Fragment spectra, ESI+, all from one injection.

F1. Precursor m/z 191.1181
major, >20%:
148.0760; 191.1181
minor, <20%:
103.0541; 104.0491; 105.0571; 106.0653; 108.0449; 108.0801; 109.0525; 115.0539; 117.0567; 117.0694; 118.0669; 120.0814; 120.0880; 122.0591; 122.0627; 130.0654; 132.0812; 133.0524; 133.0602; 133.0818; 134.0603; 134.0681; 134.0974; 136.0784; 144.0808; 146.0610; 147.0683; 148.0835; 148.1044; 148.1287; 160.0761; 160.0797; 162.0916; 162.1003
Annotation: Level 3: C11H14N2O | [M+H]+ | Cytisine or isomer | O=c1cccc2n1CC1CNCC2C1.

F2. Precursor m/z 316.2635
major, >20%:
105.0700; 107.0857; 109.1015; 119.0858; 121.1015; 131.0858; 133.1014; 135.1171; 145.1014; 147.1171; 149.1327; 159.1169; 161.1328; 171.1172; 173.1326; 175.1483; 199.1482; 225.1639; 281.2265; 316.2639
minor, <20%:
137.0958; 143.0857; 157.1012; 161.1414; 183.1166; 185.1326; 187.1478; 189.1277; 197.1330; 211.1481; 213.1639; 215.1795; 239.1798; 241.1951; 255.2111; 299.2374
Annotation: The ion is C21H34NO+. Estimated probability 0.93.

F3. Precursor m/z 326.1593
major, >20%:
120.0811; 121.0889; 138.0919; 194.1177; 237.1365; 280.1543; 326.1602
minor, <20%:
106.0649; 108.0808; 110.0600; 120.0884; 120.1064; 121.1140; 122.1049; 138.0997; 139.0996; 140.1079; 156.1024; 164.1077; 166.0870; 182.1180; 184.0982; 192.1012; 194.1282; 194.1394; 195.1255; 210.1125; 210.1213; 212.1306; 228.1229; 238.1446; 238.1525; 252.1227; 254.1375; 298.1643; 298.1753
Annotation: Putatively Monocrotaline (C16H23NO6, [M+H]+): CC1C(=O)OC2CCN3CC=C(COC(=O)C(C)(O)C1(C)O)C23 The isomer 4,5-dihydroxy-4,5,6-trimethyl-2,8-dioxa-13-azatricyclo[8.5.1.0,]hexadec-10-ene-3,7-dione (CC1C(=O)OCC2=CCN3CCC(OC(=O)C(C)(O)C1(C)O)C23) fits about as well.

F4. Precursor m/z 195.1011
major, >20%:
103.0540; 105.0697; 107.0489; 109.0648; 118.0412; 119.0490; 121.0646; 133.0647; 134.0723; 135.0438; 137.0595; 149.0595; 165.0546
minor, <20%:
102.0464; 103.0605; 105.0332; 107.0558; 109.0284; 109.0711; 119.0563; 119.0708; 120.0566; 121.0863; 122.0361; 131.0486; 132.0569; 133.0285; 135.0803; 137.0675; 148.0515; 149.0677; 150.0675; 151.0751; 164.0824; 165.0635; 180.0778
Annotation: Ion C11H15O3+, likely [M+H]+ of C11H14O3; structure open. Estimated probability 0.82.
Ranked candidates for C11H14O3 [M+H]+: Trimethoxystyrene, C=Cc1cc(OC)c(OC)cc1OC: 10%; other: 90%
